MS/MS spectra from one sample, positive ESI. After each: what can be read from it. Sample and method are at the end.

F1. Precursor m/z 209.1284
181.133, 999 C10H17N2O+; 153.139, 981 C9H17N2+
209.128, 803 C11H17N2O2+ precursor; 181.097, 333 C9H13N2O2+
125.071, 324 C6H9N2O+; 124.112, 292 C8H14N+
70.065, 265 C4H8N+; 89.060, 259
114.055, 198 C5H8NO2+; 113.071, 147 C5H9N2O+
68.050, 144 C4H6N+; 69.070, 102 C5H9+
126.055, 100 C6H8NO2+; 59.049, 88 C3H7O+
126.127, 76 C8H16N+; 111.092, 75 C6H11N2+
163.123, 73 C10H15N2+; 153.103, 66 C8H13N2O+
Annotation: The ion is C11H17N2O2+. (p = 0.93). Retention 30 s.

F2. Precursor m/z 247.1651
134.081, 999 C5H12NO3+; 86.096, 889 C5H12N+
117.054, 240 C5H9O3+; 84.044, 167 C4H6NO+
102.055, 148 C4H8NO2+; 144.066, 120 C6H10NO3+
247.165, 108 C11H23N2O4+ precursor; 229.155, 93 C11H21N2O3+
116.070, 54 C5H10NO2+; 141.066, 45
99.044, 31; 85.028, 24
86.060, 24; 56.050, 24
107.049, 23; 91.054, 21
85.076, 21; 201.103, 18
Annotation: C11H23N2O4+; most likely C11H22N2O4 as [M+H]+. No structure assigned. (p = 1.00). Retention 32 s.
Candidates for C11H22N2O4 [M+H]+, with the chance of each: 4-[(2-amino-4-methylpentanoyl)amino]-3-methoxybutanoic acid, COC(CNC(=O)C(N)CC(C)C)CC(=O)O 0.11 | COC(=O)CC(O)CNC(=O)C(N)CC(C)C (in silico) 0.04 | other 0.85

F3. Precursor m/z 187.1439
187.144, 999 C9H19N2O2+ precursor; 86.060, 261 C4H8NO+
87.044, 169 C4H7O2+; 101.107, 75 C5H13N2+
84.081, 54 C5H10N+; 114.055, 49 C5H8NO2+
170.063, 43; 104.071, 40 C4H10NO2+
127.075, 35 C7H11O2+; 137.060, 20
68.049, 20 C4H6N+; 142.086, 19 C7H12NO2+
57.070, 18 C4H9+; 88.022, 18
69.034, 17 C4H5O+; 109.064, 17 C7H9O+
95.049, 16 C6H7O+; 169.133, 15 C9H17N2O+
Annotation: Best ion formula, uncertain: C9H19N2O2+. (p = 0.70). Retention 32 s.

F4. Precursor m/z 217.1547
86.096, 999 C5H12N+; 217.155, 882 C10H21N2O3+ precursor
104.071, 547 C4H10NO2+; 117.055, 253 C5H9O3+
115.050, 193 C4H7N2O2+; 84.044, 188 C4H6NO+
86.060, 186 C4H8NO+; 87.044, 128 C4H7O2+
200.128, 114 C10H18NO3+; 102.055, 106 C4H8NO2+
134.081, 94 C5H12NO3+; 85.028, 82 C4H5O2+
84.081, 68 C5H10N+; 126.055, 65
143.118, 51 C7H15N2O+; 133.061, 41 C4H9N2O3+
101.060, 40; 99.044, 38
Annotation: C10H21N2O3+; most likely C10H20N2O3 as [M+H]+. No structure assigned. Likely class: Carboxylic acids and derivatives. (p = 0.99). Retention 32 s.
Candidates for C10H20N2O3 [M+H]+, with the chance of each: 4-[[(2S)-2-amino-4-methylpentanoyl]amino]butanoic acid, CC(C)CC(N)C(=O)NCCCC(=O)O (in silico) 0.14 | other 0.86

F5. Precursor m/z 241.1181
84.081, 999 C5H10N+; 241.119, 897 C11H17N2O4+ precursor
84.044, 799 C4H6NO+; 91.054, 784 C7H7+
94.029, 763 C5H4NO+; 195.113, 625 C10H15N2O2+
213.123, 602 C10H17N2O3+; 102.055, 571 C4H8NO2+
223.108, 530 C11H15N2O3+; 129.065, 471 C5H9N2O2+
86.060, 382 C4H8NO+; 68.049, 375 C4H6N+
70.065, 372 C4H8N+; 100.076, 368 C5H10NO+
157.061, 355 C6H9N2O3+; 86.096, 341 C5H12N+
113.071, 265 C5H9N2O+; 169.061, 251 C7H9N2O3+
Annotation: The ion is C11H17N2O4+. Likely class: Carboxylic acids and derivatives. (p = 0.99). Retention 34 s.

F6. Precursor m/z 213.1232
72.081, 999 C4H10N+; 213.124, 992 C10H17N2O3+ precursor
86.060, 567 C4H8NO+; 84.081, 235 C5H10N+
114.055, 208 C5H8NO2+; 100.076, 186 C5H10NO+
102.055, 130 C4H8NO2+; 167.118, 129 C9H15N2O+
86.096, 115 C5H12N+; 153.139, 110
70.065, 109 C4H8N+; 195.113, 107 C10H15N2O2+
84.044, 94 C4H6NO+; 185.129, 83 C9H17N2O2+
68.049, 83 C4H6N+; 140.107, 80 C8H14NO+
55.054, 65 C4H7+; 139.123, 61 C8H15N2+
Annotation: The ion is C10H17N2O3+. (p = 1.00) May be an in-source fragment of F5. Retention 34 s.

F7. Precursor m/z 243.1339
102.055, 999 C4H8NO2+; 197.128, 678 C10H17N2O2+
86.096, 520 C5H12N+; 86.060, 440 C4H8NO+
225.124, 412 C11H17N2O3+; 114.091, 355 C6H12NO+
84.044, 316 C4H6NO+; 243.134, 299 C11H19N2O4+ precursor
187.123, 270; 151.123, 193 C9H15N2+
215.118, 193; 69.070, 171 C5H9+
141.066, 166 C6H9N2O2+; 169.134, 129 C9H17N2O+
160.112, 126; 84.081, 104 C5H10N+
68.050, 87 C4H6N+; 70.065, 74 C4H8N+
Annotation: C11H19N2O4+; most likely C11H18N2O4 as [M+H]+. No structure assigned. (p = 0.80). Retention 38 s.

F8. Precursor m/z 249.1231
249.123, 999 C13H17N2O3+ precursor; 203.118, 552 C12H15N2O+
120.081, 244 C8H10N+; 185.107, 95 C12H13N2+
91.054, 75 C7H7+; 168.081, 66 C12H10N+
231.113, 48 C13H15N2O2+; 131.049, 46 C9H7O+
86.060, 41 C4H8NO+; 103.054, 36 C8H7+
136.075, 29 C8H10NO+; 118.065, 27 C8H8N+
102.055, 23 C4H8NO2+; 101.071, 22
107.049, 21; 232.096, 20
86.096, 16; 114.054, 15
Annotation: C13H17N2O3+; most likely C13H16N2O3 as [M+H]+. No structure assigned. (p = 0.82). Retention 39 s.

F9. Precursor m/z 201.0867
88.039, 999 C3H6NO2+; 86.060, 664 C4H8NO+
126.055, 264 C6H8NO2+; 86.096, 249 C5H12N+
169.061, 154 C7H9N2O3+; 116.034, 153 C4H6NO3+
173.128, 119; 141.066, 116 C6H9N2O2+
60.045, 94 C2H6NO+; 117.066, 60 C4H9N2O2+
156.102, 54; 70.065, 51 C4H8N+
183.113, 46; 131.974, 44
128.107, 35; 141.102, 35
169.097, 33; 84.044, 32
Annotation: The ion is C8H13N2O4+. (p = 0.99). Retention 41 s.

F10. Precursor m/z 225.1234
197.128, 999 C10H17N2O2+; 151.123, 681 C9H15N2+
169.134, 279 C9H17N2O+; 84.081, 265 C5H10N+
225.124, 228 C11H17N2O3+ precursor; 86.060, 131 C4H8NO+
141.066, 111 C6H9N2O2+; 56.050, 77 C3H6N+
86.096, 74 C5H12N+; 84.044, 61 C4H6NO+
68.049, 55 C4H6N+; 179.118, 49 C10H15N2O+
80.049, 48 C5H6N+; 69.070, 46 C5H9+
155.082, 43 C7H11N2O2+; 129.066, 42 C5H9N2O2+
130.050, 37; 134.096, 36
Annotation: The ion is C11H17N2O3+. (p = 1.00). Retention 42 s.

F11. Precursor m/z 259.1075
231.113, 999 C13H15N2O2+; 185.107, 697 C12H13N2+
168.081, 491 C12H10N+; 203.118, 412 C12H15N2O+
259.108, 360 C14H15N2O3+ precursor; 197.128, 356
125.071, 323 C6H9N2O+; 86.060, 241 C4H8NO+
91.054, 220 C7H7+; 132.065, 169 C5H10NO3+
225.124, 160; 107.049, 144 C7H7O+
68.050, 143 C4H6N+; 213.123, 126
120.081, 123 C8H10N+; 86.096, 120
151.123, 117; 153.066, 105 C7H9N2O2+
Annotation: The ion is C14H15N2O3+. (p = 0.98). Retention 44 s.

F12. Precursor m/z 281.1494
120.081, 999 C8H10N+; 114.055, 958 C5H8NO2+
132.081, 469 C9H10N+; 204.102, 463 C12H14NO2+
150.091, 310 C9H12NO+; 134.081, 290 C5H12NO3+
186.091, 273 C12H12NO+; 72.044, 255 C3H6NO+
174.091, 164 C11H12NO+; 263.139, 153 C14H19N2O3+
91.054, 143 C7H7+; 281.147, 96 C14H21N2O4+ precursor
117.055, 93 C5H9O3+; 154.048, 89
84.044, 81 C4H6NO+; 233.128, 73 C13H17N2O2+
133.065, 67 C9H9O+; 237.121, 64
Annotation: Best ion formula, uncertain: C14H21N2O4+. (p = 0.55). Retention 44 s.

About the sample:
Source given for the study: community of organisms
Acquired on: Q Exactive Plus
Study design: Extracts of marine coral-associated bacterial isolates grown on different media were profiled by LC-MS/MS for molecular networking. The design is a survey of isolates rather than a controlled comparison.
Preparation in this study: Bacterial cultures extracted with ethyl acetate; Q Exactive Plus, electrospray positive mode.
Method: Q Exactive Plus, positive ESI
Extract: ethyl acetate
Material: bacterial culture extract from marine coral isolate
Dataset: 18 Bacterial Strains 03092020
